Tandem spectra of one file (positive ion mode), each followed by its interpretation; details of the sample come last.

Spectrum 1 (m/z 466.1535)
69.0338	350	C4H5O+
81.0140	66
85.0285	262	C4H5O2+
87.0442	472	C4H7O2+
97.0284	776	C5H5O2+
115.0389	999	C5H7O3+
133.0495	838	C5H9O4+
137.0228	106	C7H5O3+
150.0759	322	C5H12NO4+
155.0338	759	C7H7O4+
Annotation: Ion formula C18H28NO13+; adduct and structure open. (p = 1.00). tR 1.1 min.

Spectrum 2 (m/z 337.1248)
141.0547	64	C7H9O3+
169.0495	214	C8H9O4+
193.1219	35
217.0475	31
232.0706	999	C11H13NaO4+•
233.0742	131
305.0985	251	C14H18NaO6+ loss of CH4O
306.1023	42
319.1497	33
337.1247	543	precursor
Annotation: C15H22NaO7+; most likely C15H22O7 as [M+Na]+. No structure assigned. (p = 0.96). tR 2.1 min.
Possible structures for C15H22O7 [M+Na]+ (probability): 22% COc1cc(C=CCO)cc(OC)c1OC(CO)C(O)CO (in silico); 78% other

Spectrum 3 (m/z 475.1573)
87.0443	186	C4H7O2+
89.0599	484	C4H9O2+
133.0858	306	C6H13O3+
177.1131	75	C8H17O4+
205.0479	69	C9H10NaO4+
249.0743	77
249.1101	58	C12H18NaO4+
250.0797	58	C11H15NaO5+•
445.1474	180	C21H26NaO9+ loss of CH2O
475.1586	999	precursor
Annotation: Ion formula C22H28NaO10+; adduct and structure open. Another ion of the same compound would help confirm this. (p = 0.90). tR 2.1 min.

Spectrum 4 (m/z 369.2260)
87.0444	17	C4H7O2+
101.0710	9
125.0579	11	C5H10NaO2+
126.0550	12
149.0602	9	C9H9O2+
181.0499	24
351.1772	11
351.2148	58	C18H32NaO5+ loss of H2O
352.2191	15
369.2256	999	precursor
Annotation: Ion formula C18H34NaO6+; adduct and structure open. May be an in-source fragment. (p = 0.98). tR 2.1 min.

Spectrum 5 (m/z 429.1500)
73.0287	64	C3H5O2+
87.0441	60	C4H7O2+
89.0598	251	C4H9O2+
103.0389	58	C4H7O3+
133.0859	125	C6H13O3+
217.0473	58	C10H10NaO4+
232.0706	999	C11H13NaO4+•
233.0744	125
412.1182	61
429.1519	781	precursor
Annotation: C21H26NaO8+; most likely C21H26O8 as [M+Na]+. No structure assigned. (p = 0.92). tR 2.3 min.
Possible structures for C21H26O8 [M+Na]+ (probability): 45% COc1cc(C(O)C(CO)Oc2c(OC)cc(C=CCO)cc2OC)ccc1O; 3% COc1cc(C(O)C(C)Oc2c(OC)cc(C=CCO)cc2OC)cc(O)c1O (in silico); 52% other

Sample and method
Organism: Homo sapiens
MS platform: Q Exactive
Study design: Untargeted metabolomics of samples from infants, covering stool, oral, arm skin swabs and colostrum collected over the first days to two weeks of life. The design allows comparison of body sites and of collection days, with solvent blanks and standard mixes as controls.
This injection: method: C18 reverse phase, positive ESI, Q Exactive; extract: ethanol-water (9:1); time: day 3; material: feces
